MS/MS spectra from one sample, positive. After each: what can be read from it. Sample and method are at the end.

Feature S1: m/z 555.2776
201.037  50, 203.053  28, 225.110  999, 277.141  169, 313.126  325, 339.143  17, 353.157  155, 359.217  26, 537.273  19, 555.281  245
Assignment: Ion C26H44NaO11+, likely [M+Na]+ of C26H44O11; structure open. (p = 0.97). Eluted at 319 s.
Fragment ions: 555.281: precursor | 353.157: C16H26NaO7+ | 313.126: C13H22NaO7+ | 277.141: C14H22NaO4+ | 225.110: C10H18NaO4+ | 201.037: C6H10NaO6+

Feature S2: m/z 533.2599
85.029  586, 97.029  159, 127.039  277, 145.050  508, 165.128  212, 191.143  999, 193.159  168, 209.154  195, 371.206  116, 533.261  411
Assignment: Ion formula C25H41O12+; adduct and structure open. (p = 0.98). Eluted at 320 s.
Fragment ions: 533.261: precursor | 371.206: C19H31O7+ | 209.154: C13H21O2+ | 193.159: C13H21O+ | 191.143: C13H19O+ | 165.128: C11H17O+ | 145.050: C6H9O4+ | 127.039: C6H7O3+ | 97.029: C5H5O2+ | 85.029: C4H5O2+

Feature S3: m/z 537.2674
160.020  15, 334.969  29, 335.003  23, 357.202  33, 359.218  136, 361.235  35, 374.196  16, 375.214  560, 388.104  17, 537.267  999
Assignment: Ion C26H42NaO10+, likely [M+Na]+ of C26H42O10; structure open. (p = 0.94). Eluted at 320 s.
Fragment ions: 537.267: precursor | 375.214: C20H32NaO5+ | 361.235: C20H34NaO4+ | 359.218: C20H32NaO4+ | 357.202: C20H30NaO4+

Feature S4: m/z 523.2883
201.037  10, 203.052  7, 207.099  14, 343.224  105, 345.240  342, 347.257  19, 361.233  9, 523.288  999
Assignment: Ion C26H44NaO9+, likely [M+Na]+ of C26H44O9; structure open. (p = 0.97). Eluted at 320 s.
Fragment ions: 523.288: precursor | 347.257: C20H36NaO3+ | 345.240: C20H34NaO3+ | 343.224: C20H32NaO3+

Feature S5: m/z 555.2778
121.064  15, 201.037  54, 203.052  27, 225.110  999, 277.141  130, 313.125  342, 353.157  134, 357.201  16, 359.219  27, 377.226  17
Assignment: Ion C26H44NaO11+, likely [M+Na]+ of C26H44O11; structure open. (p = 0.97). Eluted at 320 s.
Fragment ions: 353.157: C16H26NaO7+ | 313.125: C13H22NaO7+ | 277.141: C14H22NaO4+ | 225.110: C10H18NaO4+ | 201.037: C6H10NaO6+

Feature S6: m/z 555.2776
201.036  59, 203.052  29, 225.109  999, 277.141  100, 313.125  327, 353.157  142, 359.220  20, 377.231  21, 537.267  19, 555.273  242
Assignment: Ion C26H44NaO11+, likely [M+Na]+ of C26H44O11; structure open. (p = 0.97). Eluted at 322 s.
Fragment ions: 555.273: precursor | 353.157: C16H26NaO7+ | 313.125: C13H22NaO7+ | 277.141: C14H22NaO4+ | 225.109: C10H18NaO4+ | 201.036: C6H10NaO6+

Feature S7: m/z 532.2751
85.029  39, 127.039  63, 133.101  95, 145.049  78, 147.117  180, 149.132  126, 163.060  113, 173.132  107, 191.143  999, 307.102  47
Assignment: Ion C25H42NO11+, likely [M+NH4]+ of C25H38O11; structure open. (p = 0.99). Eluted at 323 s.
Fragment ions: 307.102: C12H19O9+ | 191.143: C13H19O+ | 173.132: C13H17+ | 163.060: C6H11O5+ | 149.132: C11H17+ | 147.117: C11H15+ | 145.049: C6H9O4+ | 133.101: C10H13+ | 127.039: C6H7O3+
Possible structures for C25H38O11 [M+NH4]+ (probability): CC1=CC(=O)CC(C)(C)C1C=CC(C)OC1OC(CO)C(O)C(OC(=O)CC(C)(O)CC(=O)O)C1O (in silico) (0.13) | CC1=CC(=O)CC(C)(C)C1C=CC(C)OC1OC(COC(=O)CC(C)(O)CC(=O)O)C(O)C(O)C1O (in silico) (0.07) | something else (0.80)

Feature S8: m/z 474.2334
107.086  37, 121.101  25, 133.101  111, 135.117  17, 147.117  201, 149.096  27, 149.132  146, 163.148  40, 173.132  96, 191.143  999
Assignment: Ion C22H36NO10+, likely [M+NH4]+ of C22H32O10; structure open. (p = 0.96). Eluted at 323 s.
Fragment ions: 191.143: C13H19O+ | 173.132: C13H17+ | 163.148: C12H19+ | 149.132: C11H17+ | 147.117: C11H15+ | 133.101: C10H13+

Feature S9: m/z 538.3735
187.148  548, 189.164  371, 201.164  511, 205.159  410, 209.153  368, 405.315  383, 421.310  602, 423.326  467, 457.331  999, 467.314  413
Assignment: Ion C30H52NO7+, likely [M+NH4]+ of C30H48O7; structure open. (p = 1.00). Eluted at 325 s.
Fragment ions: 467.314: C30H43O4+ (loss of H9NO3) | 457.331: C29H45O4+ (loss of CH7NO3) | 423.326: C29H43O2+ | 421.310: C29H41O2+ | 405.315: C29H41O+ | 209.153: C13H21O2+ | 205.159: C14H21O+ | 201.164: C15H21+ | 189.164: C14H21+ | 187.148: C14H19+

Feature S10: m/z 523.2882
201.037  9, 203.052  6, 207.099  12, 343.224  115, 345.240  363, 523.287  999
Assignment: Ion C26H44NaO9+, likely [M+Na]+ of C26H44O9; structure open. (p = 0.98). Eluted at 325 s.
Fragment ions: 523.287: precursor | 345.240: C20H34NaO3+ | 343.224: C20H32NaO3+

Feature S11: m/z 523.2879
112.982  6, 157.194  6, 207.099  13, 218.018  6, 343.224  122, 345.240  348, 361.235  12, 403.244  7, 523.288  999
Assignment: Ion C26H44NaO9+, likely [M+Na]+ of C26H44O9; structure open. (p = 0.96). Eluted at 327 s.
Fragment ions: 523.288: precursor | 345.240: C20H34NaO3+ | 343.224: C20H32NaO3+

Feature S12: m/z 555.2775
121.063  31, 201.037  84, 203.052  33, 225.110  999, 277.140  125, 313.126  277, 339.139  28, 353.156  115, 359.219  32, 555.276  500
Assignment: Ion C26H44NaO11+, likely [M+Na]+ of C26H44O11; structure open. (p = 0.96). Eluted at 327 s.
Fragment ions: 555.276: precursor | 353.156: C16H26NaO7+ | 313.126: C13H22NaO7+ | 277.140: C14H22NaO4+ | 225.110: C10H18NaO4+ | 201.037: C6H10NaO6+

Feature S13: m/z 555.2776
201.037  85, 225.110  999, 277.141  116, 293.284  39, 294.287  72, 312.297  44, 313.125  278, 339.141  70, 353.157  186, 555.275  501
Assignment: Ion C26H44NaO11+, likely [M+Na]+ of C26H44O11; structure open. (p = 0.95). Eluted at 328 s.
Fragment ions: 555.275: precursor | 353.157: C16H26NaO7+ | 339.141: C15H24NaO7+ | 313.125: C13H22NaO7+ | 277.141: C14H22NaO4+ | 225.110: C10H18NaO4+ | 201.037: C6H10NaO6+

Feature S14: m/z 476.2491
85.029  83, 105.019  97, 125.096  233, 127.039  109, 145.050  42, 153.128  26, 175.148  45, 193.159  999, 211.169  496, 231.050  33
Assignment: Ion C22H38NO10+, likely [M+NH4]+ of C22H34O10; structure open. Class: Prenol lipids. (p = 0.95). Eluted at 329 s.
Fragment ions: 211.169: C13H23O2+ | 193.159: C13H21O+ | 175.148: C13H19+ | 145.050: C6H9O4+ | 127.039: C6H7O3+ | 125.096: C8H13O+ | 105.019: C3H5O4+ | 85.029: C4H5O2+
Possible structures for C22H34O10 [M+NH4]+ (probability): CC1=CC(=O)CC(C)(C)C1CCC(C)OC1OC(COC(=O)CC(=O)O)C(O)C(O)C1O (0.30) | something else (0.70)

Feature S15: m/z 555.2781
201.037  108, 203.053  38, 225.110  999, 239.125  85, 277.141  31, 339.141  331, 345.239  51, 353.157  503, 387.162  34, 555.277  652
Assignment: Ion C26H44NaO11+, likely [M+Na]+ of C26H44O11; structure open. (p = 0.96). Eluted at 330 s.
Fragment ions: 555.277: precursor | 353.157: C16H26NaO7+ | 345.239: C20H34NaO3+ | 339.141: C15H24NaO7+ | 239.125: C11H20NaO4+ | 225.110: C10H18NaO4+ | 201.037: C6H10NaO6+

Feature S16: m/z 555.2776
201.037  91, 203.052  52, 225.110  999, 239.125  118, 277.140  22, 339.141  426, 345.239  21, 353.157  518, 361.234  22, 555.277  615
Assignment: Ion C26H44NaO11+, likely [M+Na]+ of C26H44O11; structure open. (p = 0.96). Eluted at 332 s.
Fragment ions: 555.277: precursor | 353.157: C16H26NaO7+ | 339.141: C15H24NaO7+ | 239.125: C11H20NaO4+ | 225.110: C10H18NaO4+ | 203.052: C6H12NaO6+ | 201.037: C6H10NaO6+

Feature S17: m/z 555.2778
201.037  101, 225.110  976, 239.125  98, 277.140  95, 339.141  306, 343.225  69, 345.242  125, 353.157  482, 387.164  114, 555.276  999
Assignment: Ion C26H44NaO11+, likely [M+Na]+ of C26H44O11; structure open. (p = 0.93). Eluted at 333 s.
Fragment ions: 555.276: precursor | 353.157: C16H26NaO7+ | 345.242: C22H33O3+ | 343.225: C20H32NaO3+ | 339.141: C15H24NaO7+ | 239.125: C11H20NaO4+ | 225.110: C10H18NaO4+ | 201.037: C6H10NaO6+

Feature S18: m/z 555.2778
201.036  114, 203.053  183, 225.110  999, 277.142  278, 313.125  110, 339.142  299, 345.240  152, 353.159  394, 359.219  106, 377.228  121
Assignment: Ion C26H44NaO11+, likely [M+Na]+ of C26H44O11; structure open. (p = 0.94). Eluted at 334 s.
Fragment ions: 377.228: C20H34NaO5+ | 359.219: C20H32NaO4+ | 345.240: C20H34NaO3+ | 339.142: C15H24NaO7+ | 313.125: C13H22NaO7+ | 277.142: C14H22NaO4+ | 225.110: C10H18NaO4+ | 203.053: C6H12NaO6+ | 201.036: C6H10NaO6+

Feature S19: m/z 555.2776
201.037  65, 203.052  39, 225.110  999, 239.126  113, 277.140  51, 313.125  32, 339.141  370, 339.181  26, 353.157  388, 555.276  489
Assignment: Ion C26H44NaO11+, likely [M+Na]+ of C26H44O11; structure open. (p = 0.96). Eluted at 337 s.
Fragment ions: 555.276: precursor | 353.157: C16H26NaO7+ | 339.141: C15H24NaO7+ | 277.140: C14H22NaO4+ | 239.126: C11H20NaO4+ | 225.110: C10H18NaO4+ | 201.037: C6H10NaO6+

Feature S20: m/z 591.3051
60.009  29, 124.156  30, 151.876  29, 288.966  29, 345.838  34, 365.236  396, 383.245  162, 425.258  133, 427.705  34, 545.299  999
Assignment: Unassigned. Eluted at 337 s.

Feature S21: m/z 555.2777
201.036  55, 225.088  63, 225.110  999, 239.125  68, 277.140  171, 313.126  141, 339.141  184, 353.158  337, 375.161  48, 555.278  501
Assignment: Ion C26H44NaO11+, likely [M+Na]+ of C26H44O11; structure open. (p = 0.96). Eluted at 338 s.
Fragment ions: 555.278: precursor | 375.161: C15H28NaO9+ | 353.158: C16H26NaO7+ | 339.141: C15H24NaO7+ | 313.126: C13H22NaO7+ | 277.140: C14H22NaO4+ | 239.125: C11H20NaO4+ | 225.110: C10H18NaO4+

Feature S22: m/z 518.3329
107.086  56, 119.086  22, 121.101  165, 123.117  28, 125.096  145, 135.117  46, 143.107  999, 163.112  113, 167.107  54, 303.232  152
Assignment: Ion C26H48NO9+, likely [M+NH4]+ of C26H44O9; structure open. (p = 0.95). Eluted at 338 s.
Fragment ions: 167.107: C10H15O2+ | 163.112: C11H15O+ | 143.107: C8H15O2+ | 135.117: C10H15+ | 125.096: C8H13O+ | 121.101: C9H13+ | 107.086: C8H11+

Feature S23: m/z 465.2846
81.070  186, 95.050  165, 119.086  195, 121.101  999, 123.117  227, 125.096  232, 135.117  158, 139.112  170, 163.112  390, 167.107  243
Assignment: Ion formula C26H41O7+; adduct and structure open. (p = 0.99). Eluted at 340 s.
Fragment ions: 167.107: C10H15O2+ | 163.112: C11H15O+ | 139.112: C9H15O+ | 135.117: C10H15+ | 125.096: C8H13O+ | 123.117: C9H15+ | 121.101: C9H13+ | 119.086: C9H11+ | 95.050: C6H7O+ | 81.070: C6H9+

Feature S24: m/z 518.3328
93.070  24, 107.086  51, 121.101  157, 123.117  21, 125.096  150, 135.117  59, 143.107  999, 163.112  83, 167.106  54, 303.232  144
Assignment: Ion C26H48NO9+, likely [M+NH4]+ of C26H44O9; structure open. (p = 0.95). Eluted at 340 s.
Fragment ions: 167.106: C10H15O2+ | 163.112: C11H15O+ | 143.107: C8H15O2+ | 135.117: C10H15+ | 125.096: C8H13O+ | 121.101: C9H13+ | 107.086: C8H11+

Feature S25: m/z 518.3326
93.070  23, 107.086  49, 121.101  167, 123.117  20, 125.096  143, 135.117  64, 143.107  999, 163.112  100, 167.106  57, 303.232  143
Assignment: Ion C26H48NO9+, likely [M+NH4]+ of C26H44O9; structure open. (p = 0.95). Eluted at 342 s.
Fragment ions: 167.106: C10H15O2+ | 163.112: C11H15O+ | 143.107: C8H15O2+ | 135.117: C10H15+ | 125.096: C8H13O+ | 121.101: C9H13+ | 107.086: C8H11+

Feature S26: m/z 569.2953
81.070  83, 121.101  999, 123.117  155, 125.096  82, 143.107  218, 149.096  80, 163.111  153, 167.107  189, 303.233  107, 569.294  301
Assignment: Ion formula C29H45O11+; adduct and structure open. (p = 0.95). Eluted at 345 s.
Fragment ions: 569.294: precursor | 303.233: C20H31O2+ | 167.107: C10H15O2+ | 163.111: C11H15O+ | 149.096: C10H13O+ | 143.107: C8H15O2+ | 125.096: C8H13O+ | 123.117: C9H15+ | 121.101: C9H13+ | 81.070: C6H9+

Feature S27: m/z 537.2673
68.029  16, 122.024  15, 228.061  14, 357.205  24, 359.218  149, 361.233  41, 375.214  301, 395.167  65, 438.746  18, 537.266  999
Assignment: Ion C26H42NaO10+, likely [M+Na]+ of C26H42O10; structure open. (p = 0.93). Eluted at 346 s.
Fragment ions: 537.266: precursor | 395.167: C18H28NaO8+ | 375.214: C20H32NaO5+ | 359.218: C20H32NaO4+ | 357.205: C20H30NaO4+

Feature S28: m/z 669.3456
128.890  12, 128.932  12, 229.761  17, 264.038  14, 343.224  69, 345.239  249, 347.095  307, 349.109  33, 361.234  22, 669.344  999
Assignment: Ion C32H54NaO13+, likely [M+Na]+ of C32H54O13; structure open. Class: Prenol lipids. (p = 0.97). Eluted at 346 s.
Fragment ions: 669.344: precursor | 361.234: C20H34NaO4+ | 347.095: C12H20NaO10+ | 345.239: C20H34NaO3+ | 343.224: C20H32NaO3+

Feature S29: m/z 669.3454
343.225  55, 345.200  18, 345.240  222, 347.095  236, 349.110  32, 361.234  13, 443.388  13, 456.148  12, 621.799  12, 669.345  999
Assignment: Ion C32H54NaO13+, likely [M+Na]+ of C32H54O13; structure open. Class: Prenol lipids. (p = 0.97). Eluted at 347 s.
Fragment ions: 669.345: precursor | 361.234: C20H34NaO4+ | 349.110: C12H22NaO10+ | 347.095: C12H20NaO10+ | 345.240: C20H34NaO3+ | 343.225: C20H32NaO3+

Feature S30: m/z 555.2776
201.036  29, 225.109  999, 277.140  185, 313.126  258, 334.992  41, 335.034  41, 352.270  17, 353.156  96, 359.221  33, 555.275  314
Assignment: Ion C26H44NaO11+, likely [M+Na]+ of C26H44O11; structure open. (p = 0.95). Eluted at 349 s.
Fragment ions: 555.275: precursor | 353.156: C16H26NaO7+ | 313.126: C13H22NaO7+ | 277.140: C14H22NaO4+ | 225.109: C10H18NaO4+

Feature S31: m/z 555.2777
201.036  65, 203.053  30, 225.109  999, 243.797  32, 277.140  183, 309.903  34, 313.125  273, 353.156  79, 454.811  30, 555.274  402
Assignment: Ion C26H44NaO11+, likely [M+Na]+ of C26H44O11; structure open. (p = 0.95). Eluted at 350 s.
Fragment ions: 555.274: precursor | 353.156: C16H26NaO7+ | 313.125: C13H22NaO7+ | 277.140: C14H22NaO4+ | 225.109: C10H18NaO4+ | 201.036: C6H10NaO6+

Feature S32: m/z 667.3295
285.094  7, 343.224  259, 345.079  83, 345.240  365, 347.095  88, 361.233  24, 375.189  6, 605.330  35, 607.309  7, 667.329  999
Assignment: Ion C32H52NaO13+, likely [M+Na]+ of C32H52O13; structure open. (p = 0.99). Eluted at 355 s.
Fragment ions: 667.329: precursor | 605.330: C31H50NaO10+ (loss of CH2O3) | 347.095: C12H20NaO10+ | 345.240: C20H34NaO3+ | 345.079: C12H18NaO10+ | 343.224: C20H32NaO3+

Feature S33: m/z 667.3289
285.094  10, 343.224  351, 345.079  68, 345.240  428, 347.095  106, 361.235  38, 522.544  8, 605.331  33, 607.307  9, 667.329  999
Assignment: Ion C32H52NaO13+, likely [M+Na]+ of C32H52O13; structure open. (p = 0.99). Eluted at 356 s.
Fragment ions: 667.329: precursor | 605.331: C31H50NaO10+ (loss of CH2O3) | 361.235: C20H34NaO4+ | 347.095: C12H20NaO10+ | 345.240: C20H34NaO3+ | 345.079: C12H18NaO10+ | 343.224: C20H32NaO3+

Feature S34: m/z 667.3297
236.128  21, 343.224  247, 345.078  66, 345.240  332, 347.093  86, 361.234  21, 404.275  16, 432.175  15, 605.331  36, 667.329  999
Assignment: Ion C32H52NaO13+, likely [M+Na]+ of C32H52O13; structure open. (p = 0.98). Eluted at 357 s.
Fragment ions: 667.329: precursor | 605.331: C31H50NaO10+ (loss of CH2O3) | 361.234: C20H34NaO4+ | 347.093: C21H15O5+ | 345.240: C20H34NaO3+ | 345.078: C12H18NaO10+ | 343.224: C20H32NaO3+

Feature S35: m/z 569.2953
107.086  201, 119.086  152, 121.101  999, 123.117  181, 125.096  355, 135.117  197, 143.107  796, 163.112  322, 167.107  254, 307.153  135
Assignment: Ion formula C29H45O11+; adduct and structure open. (p = 0.95). Eluted at 358 s.
Fragment ions: 307.153: C17H23O5+ | 167.107: C10H15O2+ | 163.112: C11H15O+ | 143.107: C8H15O2+ | 135.117: C10H15+ | 125.096: C8H13O+ | 123.117: C9H15+ | 121.101: C9H13+ | 119.086: C9H11+ | 107.086: C8H11+

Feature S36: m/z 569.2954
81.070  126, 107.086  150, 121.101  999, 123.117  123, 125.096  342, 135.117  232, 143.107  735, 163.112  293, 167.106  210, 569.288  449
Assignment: Ion formula C29H45O11+; adduct and structure open. (p = 0.95). Eluted at 359 s.
Fragment ions: 167.106: C10H15O2+ | 163.112: C11H15O+ | 143.107: C8H15O2+ | 135.117: C10H15+ | 125.096: C8H13O+ | 123.117: C9H15+ | 121.101: C9H13+ | 107.086: C8H11+ | 81.070: C6H9+

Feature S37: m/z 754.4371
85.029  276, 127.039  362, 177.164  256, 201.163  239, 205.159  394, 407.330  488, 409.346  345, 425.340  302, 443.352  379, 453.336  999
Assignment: Ion C39H64NO13+, likely [M+NH4]+ of C39H60O13; structure open. Class: Prenol lipids. (p = 0.97). Eluted at 362 s.
Fragment ions: 453.336: C30H45O3+ | 443.352: C29H47O3+ | 425.340: C29H45O2+ | 409.346: C29H45O+ | 407.330: C29H43O+ | 205.159: C14H21O+ | 201.163: C15H21+ | 177.164: C13H21+ | 127.039: C6H7O3+ | 85.029: C4H5O2+

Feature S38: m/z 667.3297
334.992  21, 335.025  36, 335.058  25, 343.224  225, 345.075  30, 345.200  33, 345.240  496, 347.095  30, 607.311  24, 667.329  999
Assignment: Ion C32H52NaO13+, likely [M+Na]+ of C32H52O13; structure open. (p = 0.96). Eluted at 363 s.
Fragment ions: 667.329: precursor | 347.095: C12H20NaO10+ | 345.240: C20H34NaO3+ | 343.224: C20H32NaO3+ | 335.058: C10H16NaO11+ | 335.025: C11H11O12+

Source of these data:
Sample origin: Symphytum officinale
Acquired on: Orbitrap Fusion
Material: leaf
Setting: botanical garden, adult live plants
Project: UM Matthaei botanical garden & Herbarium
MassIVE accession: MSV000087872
